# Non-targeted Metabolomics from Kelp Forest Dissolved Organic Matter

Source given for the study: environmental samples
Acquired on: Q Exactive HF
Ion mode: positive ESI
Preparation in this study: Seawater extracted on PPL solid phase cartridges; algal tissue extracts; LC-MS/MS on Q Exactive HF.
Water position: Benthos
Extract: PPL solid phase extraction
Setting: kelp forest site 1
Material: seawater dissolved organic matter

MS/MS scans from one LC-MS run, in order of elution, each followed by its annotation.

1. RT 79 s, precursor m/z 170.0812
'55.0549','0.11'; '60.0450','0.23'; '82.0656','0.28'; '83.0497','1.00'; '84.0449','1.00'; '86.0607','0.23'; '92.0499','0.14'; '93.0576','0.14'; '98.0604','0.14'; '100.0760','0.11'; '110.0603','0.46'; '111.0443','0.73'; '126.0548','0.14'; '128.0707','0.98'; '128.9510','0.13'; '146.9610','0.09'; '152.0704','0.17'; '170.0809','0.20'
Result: The ion is C8H12NO3+. Confidence 1.00.
Fragment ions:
55.0549: C4H7+
60.0450: C2H6NO+
82.0656: C5H8N+ (C3H4O3 lost)
83.0497: C5H7O+ (C3H5NO2 lost)
84.0449: C4H6NO+ (C4H6O2 lost)
86.0607: C4H8NO+ (C4H4O2 lost)
92.0499: C6H6N+ (C2H6O3 lost)
93.0576: C6H7N+•
98.0604: C5H8NO+ (C3H4O2 lost)
100.0760: C5H10NO+ (C3H2O2 lost)
110.0603: C6H8NO+ (C2H4O2 lost)
111.0443: C6H7O2+ (C2H5NO lost)
126.0548: C6H8NO2+ (C2H4O lost)
128.0707: C6H10NO2+ (C2H2O lost)
152.0704: C8H10NO2+ (H2O lost)
170.0809: C8H12NO3+ precursor

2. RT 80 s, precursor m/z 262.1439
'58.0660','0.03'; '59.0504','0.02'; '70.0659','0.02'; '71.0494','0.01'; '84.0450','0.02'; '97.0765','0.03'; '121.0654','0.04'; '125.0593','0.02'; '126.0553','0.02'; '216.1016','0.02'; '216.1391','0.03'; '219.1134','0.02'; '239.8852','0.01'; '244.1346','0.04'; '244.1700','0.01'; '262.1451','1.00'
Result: The ion is C15H20NO3+. Confidence 0.95.
Fragment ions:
58.0660: C3H8N+
70.0659: C4H8N+
71.0494: C4H7O+
84.0450: C4H6NO+
121.0654: C8H9O+
125.0593: C7H9O2+
126.0553: C6H8NO2+
216.1016: C13H14NO2+ (C2H6O lost)
216.1391: C14H18NO+ (CH2O2 lost)
244.1346: C15H18NO2+ (H2O lost)
262.1451: C15H20NO3+ precursor

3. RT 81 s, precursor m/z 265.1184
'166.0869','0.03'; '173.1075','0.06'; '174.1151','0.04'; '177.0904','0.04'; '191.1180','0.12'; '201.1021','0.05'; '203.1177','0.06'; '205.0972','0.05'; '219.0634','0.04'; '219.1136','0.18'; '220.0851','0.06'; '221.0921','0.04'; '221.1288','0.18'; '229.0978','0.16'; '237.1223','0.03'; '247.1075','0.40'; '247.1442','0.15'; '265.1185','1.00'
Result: The ion is C13H17N2O4+. Confidence 1.00.
Fragment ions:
166.0869: C9H12NO2+ (C4H5NO2 lost)
173.1075: C11H13N2+ (C2H4O4 lost)
174.1151: C11H14N2+•
191.1180: C11H15N2O+ (C2H2O3 lost)
201.1021: C12H13N2O+ (CH2O2 + H2O lost)
203.1177: C12H15N2O+ (CH2O3 lost)
205.0972: C11H13N2O2+ (C2H4O2 lost)
219.1136: C12H15N2O2+ (CH2O2 lost)
220.0851: C11H12N2O3+•
221.0921: C11H13N2O3+ (C2H4O lost)
221.1288: C12H17N2O2+ (CO2 lost)
229.0978: C13H13N2O2+ (2 H2O lost)
247.1075: C13H15N2O3+ (H2O lost)
265.1185: C13H17N2O4+ precursor

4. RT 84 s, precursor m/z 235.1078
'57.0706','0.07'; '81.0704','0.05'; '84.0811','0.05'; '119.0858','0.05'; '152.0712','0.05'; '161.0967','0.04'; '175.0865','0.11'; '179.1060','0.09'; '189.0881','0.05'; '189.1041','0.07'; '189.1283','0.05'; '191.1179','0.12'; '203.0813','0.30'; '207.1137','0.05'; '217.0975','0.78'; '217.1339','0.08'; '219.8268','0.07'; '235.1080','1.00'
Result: The ion is C12H15N2O3+. Confidence 1.00.
Fragment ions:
57.0706: C4H9+
81.0704: C6H9+
84.0811: C5H10N+
119.0858: C9H11+
152.0712: C8H10NO2+ (C4H5NO lost)
161.0967: C11H13O+ (CH2N2O2 lost)
175.0865: C10H11N2O+ (C2H4O2 lost)
191.1179: C11H15N2O+ (CO2 lost)
203.0813: C11H11N2O2+ (CH4O lost)
207.1137: C11H15N2O2+ (CO lost)
217.0975: C12H13N2O2+ (H2O lost)
235.1080: C12H15N2O3+ precursor

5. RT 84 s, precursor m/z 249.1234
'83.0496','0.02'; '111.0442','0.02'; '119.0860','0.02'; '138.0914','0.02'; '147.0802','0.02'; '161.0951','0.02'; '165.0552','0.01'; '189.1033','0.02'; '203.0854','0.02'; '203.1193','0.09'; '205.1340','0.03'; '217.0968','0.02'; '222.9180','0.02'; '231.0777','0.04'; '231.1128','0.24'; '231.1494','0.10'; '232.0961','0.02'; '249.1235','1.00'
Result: The ion is C13H17N2O3+. Confidence 1.00.
Fragment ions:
83.0496: C5H7O+
111.0442: C6H7O2+
119.0860: C9H11+
138.0914: C8H12NO+
147.0802: C10H11O+
165.0552: C9H9O3+ (C4H8N2 lost)
189.1033: C11H13N2O+ (C2H4O2 lost)
203.1193: C12H15N2O+ (CH2O2 lost)
205.1340: C12H17N2O+ (CO2 lost)
217.0968: C12H13N2O2+ (CH4O lost)
231.1128: C13H15N2O2+ (H2O lost)
249.1235: C13H17N2O3+ precursor

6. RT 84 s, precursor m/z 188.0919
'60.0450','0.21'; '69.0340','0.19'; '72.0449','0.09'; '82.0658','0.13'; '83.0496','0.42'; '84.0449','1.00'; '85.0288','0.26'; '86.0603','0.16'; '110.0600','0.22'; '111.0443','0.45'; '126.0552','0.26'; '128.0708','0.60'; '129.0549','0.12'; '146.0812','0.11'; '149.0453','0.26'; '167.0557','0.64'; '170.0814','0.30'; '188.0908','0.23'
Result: The ion is C8H14NO4+. Class: Organooxygen compounds. Confidence 1.00.
Fragment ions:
60.0450: C2H6NO+
69.0340: C4H5O+
72.0449: C3H6NO+
82.0658: C5H8N+
83.0496: C5H7O+
84.0449: C4H6NO+
85.0288: C4H5O2+
86.0603: C4H8NO+
110.0600: C6H8NO+ (C2H6O3 lost)
111.0443: C6H7O2+ (C2H7NO2 lost)
126.0552: C6H8NO2+ (C2H6O2 lost)
128.0708: C6H10NO2+ (C2H4O2 lost)
129.0549: C6H9O3+ (C2H5NO lost)
146.0812: C6H12NO3+ (C2H2O lost)
170.0814: C8H12NO3+ (H2O lost)
188.0908: C8H14NO4+ precursor

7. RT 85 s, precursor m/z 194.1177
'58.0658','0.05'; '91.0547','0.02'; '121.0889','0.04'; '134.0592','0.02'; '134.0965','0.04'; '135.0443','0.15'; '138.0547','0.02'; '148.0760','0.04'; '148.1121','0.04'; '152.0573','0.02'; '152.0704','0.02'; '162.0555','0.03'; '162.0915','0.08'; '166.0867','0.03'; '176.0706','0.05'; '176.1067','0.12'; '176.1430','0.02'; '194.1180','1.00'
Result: The ion is C11H16NO2+. Confidence 1.00.
Fragment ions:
58.0658: C3H8N+
91.0547: C7H7+
121.0889: C8H11N+•
134.0965: C9H12N+ (C2H4O2 lost)
135.0443: C8H7O2+ (C3H9N lost)
138.0547: C7H8NO2+ (C4H8 lost)
148.0760: C9H10NO+ (C2H6O lost)
148.1121: C10H14N+ (CH2O2 lost)
152.0704: C8H10NO2+ (C3H6 lost)
162.0915: C10H12NO+ (CH4O lost)
166.0867: C9H12NO2+ (C2H4 lost)
176.1067: C11H14NO+ (H2O lost)
194.1180: C11H16NO2+ precursor

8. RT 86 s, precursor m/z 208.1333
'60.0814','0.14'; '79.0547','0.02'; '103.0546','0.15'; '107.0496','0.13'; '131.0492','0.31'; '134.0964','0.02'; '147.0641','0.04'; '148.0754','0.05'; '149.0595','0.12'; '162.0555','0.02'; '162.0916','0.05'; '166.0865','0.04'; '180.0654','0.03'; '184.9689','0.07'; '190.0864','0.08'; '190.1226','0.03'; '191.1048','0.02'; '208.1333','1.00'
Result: The ion is C12H18NO2+. Confidence 1.00.
Fragment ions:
60.0814: C3H10N+
79.0547: C6H7+
103.0546: C8H7+
107.0496: C7H7O+
131.0492: C9H7O+ (C3H11NO lost)
134.0964: C9H12N+ (C3H6O2 lost)
148.0754: C9H10NO+ (C3H8O lost)
149.0595: C9H9O2+ (C3H9N lost)
162.0916: C10H12NO+ (C2H6O lost)
166.0865: C9H12NO2+ (C3H6 lost)
190.1226: C12H16NO+ (H2O lost)
208.1333: C12H18NO2+ precursor

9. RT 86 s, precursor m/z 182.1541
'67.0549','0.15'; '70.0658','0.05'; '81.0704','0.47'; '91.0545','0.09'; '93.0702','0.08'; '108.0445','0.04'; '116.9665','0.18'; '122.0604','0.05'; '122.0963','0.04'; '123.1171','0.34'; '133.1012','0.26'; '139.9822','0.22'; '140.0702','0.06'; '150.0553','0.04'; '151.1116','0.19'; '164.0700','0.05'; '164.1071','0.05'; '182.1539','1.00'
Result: The ion is C11H20NO+. Confidence 1.00.
Fragment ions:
67.0549: C5H7+
70.0658: C4H8N+
81.0704: C6H9+
91.0545: C7H7+ (C4H13NO lost)
93.0702: C7H9+ (C4H11NO lost)
122.0963: C8H12N+ (C3H8O lost)
123.1171: C9H15+ (C2H5NO lost)
133.1012: C10H13+ (CH7NO lost)
151.1116: C10H15O+ (CH5N lost)
182.1539: C11H20NO+ precursor

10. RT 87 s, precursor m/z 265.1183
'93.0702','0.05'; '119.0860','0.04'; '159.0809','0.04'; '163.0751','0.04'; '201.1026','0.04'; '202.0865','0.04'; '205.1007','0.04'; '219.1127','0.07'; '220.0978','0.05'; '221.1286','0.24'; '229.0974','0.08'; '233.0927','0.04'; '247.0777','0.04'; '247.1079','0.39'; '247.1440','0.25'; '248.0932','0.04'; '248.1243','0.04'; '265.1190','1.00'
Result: The ion is C13H17N2O4+. Confidence 0.99.
Fragment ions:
93.0702: C7H9+
119.0860: C9H11+
159.0809: C11H11O+
163.0751: C10H11O2+
201.1026: C12H13N2O+ (CH2O2 + H2O lost)
202.0865: C12H12NO2+ (CH5NO2 lost)
219.1127: C12H15N2O2+ (CH2O2 lost)
220.0978: C12H14NO3+ (CH3NO lost)
221.1286: C12H17N2O2+ (CO2 lost)
229.0974: C13H13N2O2+ (2 H2O lost)
233.0927: C12H13N2O3+ (CH4O lost)
247.1079: C13H15N2O3+ (H2O lost)
248.0932: C13H14NO4+ (NH3 lost)
265.1190: C13H17N2O4+ precursor

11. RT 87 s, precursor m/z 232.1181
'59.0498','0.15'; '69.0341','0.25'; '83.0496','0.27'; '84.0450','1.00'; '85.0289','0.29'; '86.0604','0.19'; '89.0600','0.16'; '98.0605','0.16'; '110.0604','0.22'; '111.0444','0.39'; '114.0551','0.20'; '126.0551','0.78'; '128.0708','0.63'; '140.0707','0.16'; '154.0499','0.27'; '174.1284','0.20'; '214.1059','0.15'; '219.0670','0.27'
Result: The ion is C10H18NO5+. Confidence 0.99.
Fragment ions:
59.0498: C3H7O+
69.0341: C4H5O+
83.0496: C5H7O+
84.0450: C4H6NO+
85.0289: C4H5O2+
86.0604: C4H8NO+
89.0600: C4H9O2+
98.0605: C5H8NO+
110.0604: C6H8NO+
111.0444: C6H7O2+
114.0551: C5H8NO2+
126.0551: C6H8NO2+
128.0708: C6H10NO2+
140.0707: C7H10NO2+ (C3H8O3 lost)
154.0499: C7H8NO3+ (C3H10O2 lost)

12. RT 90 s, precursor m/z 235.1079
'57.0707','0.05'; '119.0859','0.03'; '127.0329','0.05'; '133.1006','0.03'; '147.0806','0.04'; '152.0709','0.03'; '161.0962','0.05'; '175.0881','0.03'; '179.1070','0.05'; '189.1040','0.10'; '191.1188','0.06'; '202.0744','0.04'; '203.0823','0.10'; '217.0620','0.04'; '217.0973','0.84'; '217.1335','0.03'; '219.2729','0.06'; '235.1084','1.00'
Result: The ion is C12H15N2O3+. Confidence 1.00.
Fragment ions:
57.0707: C4H9+
147.0806: C10H11O+ (C2H4N2O2 lost)
161.0962: C11H13O+ (CH2N2O2 lost)
179.1070: C11H15O2+ (CN2O lost)
191.1188: C11H15N2O+ (CO2 lost)
203.0823: C11H11N2O2+ (CH4O lost)
217.0973: C12H13N2O2+ (H2O lost)
235.1084: C12H15N2O3+ precursor

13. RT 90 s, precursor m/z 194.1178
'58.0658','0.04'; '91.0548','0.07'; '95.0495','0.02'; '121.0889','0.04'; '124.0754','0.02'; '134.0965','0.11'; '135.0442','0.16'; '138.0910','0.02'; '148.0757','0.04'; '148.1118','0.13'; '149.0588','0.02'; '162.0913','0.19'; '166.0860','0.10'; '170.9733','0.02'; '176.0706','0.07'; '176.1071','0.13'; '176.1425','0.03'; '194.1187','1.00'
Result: The ion is C11H16NO2+. Confidence 1.00.
Fragment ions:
58.0658: C3H8N+
91.0548: C7H7+
95.0495: C6H7O+ (C5H9NO lost)
121.0889: C8H11N+•
124.0754: C7H10NO+ (C4H6O lost)
134.0965: C9H12N+ (C2H4O2 lost)
135.0442: C8H7O2+ (C3H9N lost)
138.0910: C8H12NO+ (C3H4O lost)
148.0757: C9H10NO+ (C2H6O lost)
148.1118: C10H14N+ (CH2O2 lost)
162.0913: C10H12NO+ (CH4O lost)
166.0860: C9H12NO2+ (C2H4 lost)
176.1071: C11H14NO+ (H2O lost)
194.1187: C11H16NO2+ precursor

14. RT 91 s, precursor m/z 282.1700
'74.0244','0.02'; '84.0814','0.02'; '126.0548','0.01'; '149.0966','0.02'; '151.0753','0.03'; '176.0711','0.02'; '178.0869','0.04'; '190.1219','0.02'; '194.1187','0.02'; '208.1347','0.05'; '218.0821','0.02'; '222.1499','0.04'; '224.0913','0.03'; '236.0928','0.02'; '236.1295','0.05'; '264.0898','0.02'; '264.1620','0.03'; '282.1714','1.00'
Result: The ion is C15H24NO4+. Confidence 0.99.
Fragment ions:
74.0244: C2H4NO2+
84.0814: C5H10N+
126.0548: C6H8NO2+
149.0966: C10H13O+
151.0753: C9H11O2+
178.0869: C10H12NO2+
194.1187: C11H16NO2+ (C4H8O2 lost)
208.1347: C12H18NO2+ (C3H6O2 lost)
222.1499: C13H20NO2+ (C2H4O2 lost)
236.1295: C13H18NO3+ (C2H6O lost)
282.1714: C15H24NO4+ precursor

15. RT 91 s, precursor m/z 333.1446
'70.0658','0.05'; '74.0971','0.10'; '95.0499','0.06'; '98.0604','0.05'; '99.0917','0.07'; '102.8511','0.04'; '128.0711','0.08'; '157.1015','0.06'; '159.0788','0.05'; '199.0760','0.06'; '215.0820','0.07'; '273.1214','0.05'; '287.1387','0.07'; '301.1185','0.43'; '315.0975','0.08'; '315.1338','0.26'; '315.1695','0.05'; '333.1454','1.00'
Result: Tentative composition C17H21N2O5+. Confidence 0.59.
Fragment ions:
70.0658: C4H8N+
74.0971: C4H12N+
95.0499: C6H7O+
98.0604: C5H8NO+
99.0917: C5H11N2+
128.0711: C6H10NO2+
157.1015: C12H13+
199.0760: C13H11O2+
215.0820: C12H11N2O2+
301.1185: C16H17N2O4+ (CH4O lost)
333.1454: C17H21N2O5+ precursor

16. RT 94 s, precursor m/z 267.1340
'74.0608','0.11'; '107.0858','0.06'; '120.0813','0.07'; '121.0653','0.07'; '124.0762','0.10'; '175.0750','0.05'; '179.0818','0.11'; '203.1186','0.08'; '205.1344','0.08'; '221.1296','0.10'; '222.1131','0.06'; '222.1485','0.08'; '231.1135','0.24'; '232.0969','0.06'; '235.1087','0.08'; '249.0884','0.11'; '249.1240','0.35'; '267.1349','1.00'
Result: C13H19N2O4+; most likely C13H18N2O4 as [M+H]+. No structure assigned. Confidence 0.73.
Fragment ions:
74.0608: C3H8NO+
107.0858: C8H11+
120.0813: C8H10N+
121.0653: C8H9O+
124.0762: C7H10NO+
175.0750: C11H11O2+ (C2H8N2O2 lost)
179.0818: C9H11N2O2+ (C4H8O2 lost)
203.1186: C12H15N2O+ (CH2O2 + H2O lost)
205.1344: C12H17N2O+ (CH2O3 lost)
221.1296: C12H17N2O2+ (CH2O2 lost)
222.1131: C12H16NO3+ (CH3NO lost)
231.1135: C13H15N2O2+ (2 H2O lost)
232.0969: C13H14NO3+ (H2O + NH3 lost)
235.1087: C12H15N2O3+ (CH4O lost)
249.1240: C13H17N2O3+ (H2O lost)
267.1349: C13H19N2O4+ precursor

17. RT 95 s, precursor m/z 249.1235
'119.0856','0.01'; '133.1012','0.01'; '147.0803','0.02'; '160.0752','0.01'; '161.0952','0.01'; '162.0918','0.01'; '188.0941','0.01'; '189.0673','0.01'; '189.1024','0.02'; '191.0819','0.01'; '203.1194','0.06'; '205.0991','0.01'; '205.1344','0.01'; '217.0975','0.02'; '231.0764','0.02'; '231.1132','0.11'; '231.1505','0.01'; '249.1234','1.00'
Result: The ion is C13H17N2O3+. Confidence 1.00.
Fragment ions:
119.0856: C9H11+
133.1012: C10H13+
147.0803: C10H11O+
160.0752: C10H10NO+ (C3H7NO2 lost)
162.0918: C10H12NO+ (C3H5NO2 lost)
189.0673: C10H9N2O2+ (C3H8O lost)
189.1024: C11H13N2O+ (C2H4O2 lost)
191.0819: C10H11N2O2+ (C3H6O lost)
203.1194: C12H15N2O+ (CH2O2 lost)
205.1344: C12H17N2O+ (CO2 lost)
217.0975: C12H13N2O2+ (CH4O lost)
231.1132: C13H15N2O2+ (H2O lost)
249.1234: C13H17N2O3+ precursor

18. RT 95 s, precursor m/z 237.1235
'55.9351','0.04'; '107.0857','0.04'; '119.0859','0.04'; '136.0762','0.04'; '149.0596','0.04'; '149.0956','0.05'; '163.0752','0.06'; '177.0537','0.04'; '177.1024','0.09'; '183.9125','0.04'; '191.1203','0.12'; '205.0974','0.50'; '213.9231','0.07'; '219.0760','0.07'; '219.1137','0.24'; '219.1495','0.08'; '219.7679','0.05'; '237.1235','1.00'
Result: The ion is C12H17N2O3+. Confidence 0.97.
Fragment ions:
107.0857: C8H11+
119.0859: C9H11+
136.0762: C8H10NO+
149.0596: C9H9O2+ (C3H8N2O lost)
149.0956: C10H13O+ (C2H4N2O2 lost)
163.0752: C10H11O2+ (C2H6N2O lost)
177.1024: C10H13N2O+ (C2H4O2 lost)
205.0974: C11H13N2O2+ (CH4O lost)
219.1137: C12H15N2O2+ (H2O lost)
237.1235: C12H17N2O3+ precursor

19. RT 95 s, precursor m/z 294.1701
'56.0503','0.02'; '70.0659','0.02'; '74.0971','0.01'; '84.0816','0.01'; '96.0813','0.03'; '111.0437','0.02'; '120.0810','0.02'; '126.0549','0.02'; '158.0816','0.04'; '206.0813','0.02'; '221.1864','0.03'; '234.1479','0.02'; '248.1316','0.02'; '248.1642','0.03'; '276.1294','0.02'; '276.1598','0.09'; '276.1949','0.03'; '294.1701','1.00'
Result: The ion is C16H24NO4+. Confidence 0.96.
Fragment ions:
56.0503: C3H6N+
70.0659: C4H8N+
74.0971: C4H12N+
84.0816: C5H10N+
96.0813: C6H10N+
111.0437: C6H7O2+
120.0810: C8H10N+
126.0549: C6H8NO2+
158.0816: C7H12NO3+
206.0813: C11H12NO3+ (C5H12O lost)
276.1598: C16H22NO3+ (H2O lost)
294.1701: C16H24NO4+ precursor

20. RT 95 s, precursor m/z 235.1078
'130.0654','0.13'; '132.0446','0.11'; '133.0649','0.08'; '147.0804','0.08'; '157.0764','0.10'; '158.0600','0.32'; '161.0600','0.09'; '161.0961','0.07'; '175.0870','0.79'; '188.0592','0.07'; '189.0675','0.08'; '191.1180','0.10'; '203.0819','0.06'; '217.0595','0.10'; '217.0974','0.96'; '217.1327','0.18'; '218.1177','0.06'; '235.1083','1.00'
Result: The ion is C12H15N2O3+. Confidence 1.00.
Fragment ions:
130.0654: C9H8N+
132.0446: C8H6NO+
133.0649: C9H9O+
147.0804: C10H11O+ (C2H4N2O2 lost)
157.0764: C10H9N2+ (C2H6O3 lost)
158.0600: C10H8NO+ (C2H7NO2 lost)
161.0600: C10H9O2+ (C2H6N2O lost)
161.0961: C11H13O+ (CH2N2O2 lost)
175.0870: C10H11N2O+ (C2H4O2 lost)
191.1180: C11H15N2O+ (CO2 lost)
203.0819: C11H11N2O2+ (CH4O lost)
217.0974: C12H13N2O2+ (H2O lost)
235.1083: C12H15N2O3+ precursor

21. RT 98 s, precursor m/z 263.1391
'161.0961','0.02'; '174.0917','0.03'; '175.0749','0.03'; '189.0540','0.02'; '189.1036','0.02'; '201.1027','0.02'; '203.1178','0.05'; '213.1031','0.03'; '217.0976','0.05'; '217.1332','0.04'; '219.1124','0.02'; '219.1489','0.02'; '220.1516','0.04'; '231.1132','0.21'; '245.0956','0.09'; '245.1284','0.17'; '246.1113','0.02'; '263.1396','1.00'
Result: The ion is C14H19N2O3+. Confidence 0.99.
Fragment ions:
161.0961: C11H13O+
174.0917: C11H12NO+ (C3H7NO2 lost)
175.0749: C11H11O2+ (C3H8N2O lost)
189.1036: C11H13N2O+ (C3H6O2 lost)
201.1027: C12H13N2O+ (C2H6O2 lost)
203.1178: C12H15N2O+ (C2H4O2 lost)
213.1031: C13H13N2O+ (CH6O2 lost)
217.0976: C12H13N2O2+ (C2H6O lost)
217.1332: C13H17N2O+ (CH2O2 lost)
219.1124: C12H15N2O2+ (C2H4O lost)
219.1489: C13H19N2O+ (CO2 lost)
231.1132: C13H15N2O2+ (CH4O lost)
245.1284: C14H17N2O2+ (H2O lost)
263.1396: C14H19N2O3+ precursor

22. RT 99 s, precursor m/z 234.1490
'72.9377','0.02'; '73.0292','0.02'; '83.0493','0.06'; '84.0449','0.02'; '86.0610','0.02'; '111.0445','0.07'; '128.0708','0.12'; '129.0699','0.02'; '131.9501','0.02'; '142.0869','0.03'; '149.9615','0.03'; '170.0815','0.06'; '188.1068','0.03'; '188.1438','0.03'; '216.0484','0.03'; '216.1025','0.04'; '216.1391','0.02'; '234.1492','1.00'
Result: The ion is C14H20NO2+. Confidence 0.97.
Fragment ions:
73.0292: C3H5O2+
83.0493: C5H7O+
84.0449: C4H6NO+
86.0610: C4H8NO+
111.0445: C6H7O2+
128.0708: C6H10NO2+
129.0699: C10H9+
142.0869: C7H12NO2+ (C7H8 lost)
188.1068: C12H14NO+ (C2H6O lost)
188.1438: C13H18N+ (CH2O2 lost)
216.1391: C14H18NO+ (H2O lost)
234.1492: C14H20NO2+ precursor

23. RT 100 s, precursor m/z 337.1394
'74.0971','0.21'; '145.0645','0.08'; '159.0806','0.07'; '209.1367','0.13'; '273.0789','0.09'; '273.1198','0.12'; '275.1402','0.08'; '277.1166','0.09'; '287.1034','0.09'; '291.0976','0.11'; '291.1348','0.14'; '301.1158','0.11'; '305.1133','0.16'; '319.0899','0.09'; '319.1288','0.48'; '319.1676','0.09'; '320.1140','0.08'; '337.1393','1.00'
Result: C16H21N2O6+; most likely C16H20N2O6 as [M+H]+. No structure assigned. Confidence 0.78.
Fragment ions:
74.0971: C4H12N+
145.0645: C10H9O+
159.0806: C11H11O+
275.1402: C15H19N2O3+ (CH2O3 lost)
287.1034: C15H15N2O4+ (CH6O2 lost)
291.0976: C14H15N2O5+ (C2H6O lost)
291.1348: C15H19N2O4+ (CH2O2 lost)
305.1133: C15H17N2O5+ (CH4O lost)
319.1288: C16H19N2O5+ (H2O lost)
320.1140: C16H18NO6+ (NH3 lost)
337.1393: C16H21N2O6+ precursor

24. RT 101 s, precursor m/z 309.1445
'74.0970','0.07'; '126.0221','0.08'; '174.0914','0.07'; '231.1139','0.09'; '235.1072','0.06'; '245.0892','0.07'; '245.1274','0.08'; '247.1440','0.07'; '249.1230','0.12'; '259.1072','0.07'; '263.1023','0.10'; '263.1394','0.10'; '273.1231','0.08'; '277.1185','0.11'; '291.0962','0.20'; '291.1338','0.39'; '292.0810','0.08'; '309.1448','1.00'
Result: The ion is C15H21N2O5+. Confidence 0.94.
Fragment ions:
74.0970: C4H12N+
174.0914: C11H12NO+
231.1139: C13H15N2O2+ (C2H6O3 lost)
247.1440: C14H19N2O2+ (CH2O3 lost)
263.1394: C14H19N2O3+ (CH2O2 lost)
277.1185: C14H17N2O4+ (CH4O lost)
291.1338: C15H19N2O4+ (H2O lost)
309.1448: C15H21N2O5+ precursor

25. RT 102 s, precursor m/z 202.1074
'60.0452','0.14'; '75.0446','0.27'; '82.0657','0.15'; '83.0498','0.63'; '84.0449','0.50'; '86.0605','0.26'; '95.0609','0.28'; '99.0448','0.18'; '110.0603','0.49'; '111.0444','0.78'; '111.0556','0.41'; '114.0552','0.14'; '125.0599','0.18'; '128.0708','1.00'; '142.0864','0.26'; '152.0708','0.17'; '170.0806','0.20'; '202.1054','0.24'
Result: The ion is C9H16NO4+. Confidence 1.00.
Fragment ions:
60.0452: C2H6NO+
75.0446: C3H7O2+
82.0657: C5H8N+
83.0498: C5H7O+
84.0449: C4H6NO+
86.0605: C4H8NO+
99.0448: C5H7O2+
110.0603: C6H8NO+ (C3H8O3 lost)
111.0444: C6H7O2+ (C3H9NO2 lost)
114.0552: C5H8NO2+ (C4H8O2 lost)
125.0599: C7H9O2+ (C2H7NO2 lost)
128.0708: C6H10NO2+ (C3H6O2 lost)
142.0864: C7H12NO2+ (C2H4O2 lost)
152.0708: C8H10NO2+ (CH6O2 lost)

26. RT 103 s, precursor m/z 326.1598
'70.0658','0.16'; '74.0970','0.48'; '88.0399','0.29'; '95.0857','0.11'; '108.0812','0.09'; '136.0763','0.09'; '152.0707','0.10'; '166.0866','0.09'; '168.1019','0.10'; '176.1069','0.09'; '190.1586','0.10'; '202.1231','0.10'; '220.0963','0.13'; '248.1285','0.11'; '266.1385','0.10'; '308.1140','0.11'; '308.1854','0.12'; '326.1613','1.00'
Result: C16H24NO6+; most likely C16H23NO6 as [M+H]+. No structure assigned. Confidence 0.71.
Fragment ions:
70.0658: C4H8N+
74.0970: C4H12N+
88.0399: C3H6NO2+
95.0857: C7H11+
108.0812: C7H10N+
136.0763: C8H10NO+
152.0707: C8H10NO2+
166.0866: C9H12NO2+
168.1019: C9H14NO2+
176.1069: C11H14NO+
190.1586: C13H20N+
202.1231: C13H16NO+
248.1285: C14H18NO3+ (C2H6O3 lost)
266.1385: C14H20NO4+ (C2H4O2 lost)
326.1613: C16H24NO6+ precursor

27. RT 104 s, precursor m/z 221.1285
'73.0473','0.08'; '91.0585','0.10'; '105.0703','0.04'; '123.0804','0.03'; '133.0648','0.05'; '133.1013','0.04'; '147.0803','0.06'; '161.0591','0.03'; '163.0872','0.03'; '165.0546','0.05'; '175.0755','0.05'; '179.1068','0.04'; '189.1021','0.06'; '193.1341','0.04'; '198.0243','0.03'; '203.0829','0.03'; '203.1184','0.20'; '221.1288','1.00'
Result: The ion is C12H17N2O2+. Confidence 0.98.
Fragment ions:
105.0703: C8H9+
123.0804: C8H11O+ (C4H6N2O lost)
133.0648: C9H9O+ (C3H8N2O lost)
133.1013: C10H13+ (C2H4N2O2 lost)
147.0803: C10H11O+ (C2H6N2O lost)
163.0872: C9H11N2O+ (C3H6O lost)
175.0755: C11H11O2+ (CH6N2 lost)
179.1068: C11H15O2+ (CH2N2 lost)
189.1021: C11H13N2O+ (CH4O lost)
193.1341: C11H17N2O+ (CO lost)
203.1184: C12H15N2O+ (H2O lost)
221.1288: C12H17N2O2+ precursor

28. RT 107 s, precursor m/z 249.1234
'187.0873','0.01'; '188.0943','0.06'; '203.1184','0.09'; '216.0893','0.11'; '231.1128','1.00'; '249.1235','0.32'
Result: The ion is C13H17N2O3+. Confidence 1.00.
Fragment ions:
203.1184: C12H15N2O+ (CH2O2 lost)
216.0893: C12H12N2O2+•
231.1128: C13H15N2O2+ (H2O lost)
249.1235: C13H17N2O3+ precursor

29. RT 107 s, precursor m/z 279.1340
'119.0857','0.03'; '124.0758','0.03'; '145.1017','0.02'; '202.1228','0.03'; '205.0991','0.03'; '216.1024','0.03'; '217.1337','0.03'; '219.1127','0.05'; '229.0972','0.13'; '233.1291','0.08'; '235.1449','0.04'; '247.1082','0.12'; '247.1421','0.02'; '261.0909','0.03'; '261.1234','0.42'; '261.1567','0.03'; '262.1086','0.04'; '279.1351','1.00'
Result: The ion is C14H19N2O4+. Confidence 0.95.
Fragment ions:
119.0857: C9H11+
124.0758: C7H10NO+
145.1017: C11H13+
202.1228: C13H16NO+ (CH3NO3 lost)
216.1024: C13H14NO2+ (CH5NO2 lost)
217.1337: C13H17N2O+ (CH2O3 lost)
219.1127: C12H15N2O2+ (C2H4O2 lost)
229.0972: C13H13N2O2+ (CH6O2 lost)
233.1291: C13H17N2O2+ (CH2O2 lost)
235.1449: C13H19N2O2+ (CO2 lost)
247.1082: C13H15N2O3+ (CH4O lost)
261.1234: C14H17N2O3+ (H2O lost)
262.1086: C14H16NO4+ (NH3 lost)
279.1351: C14H19N2O4+ precursor
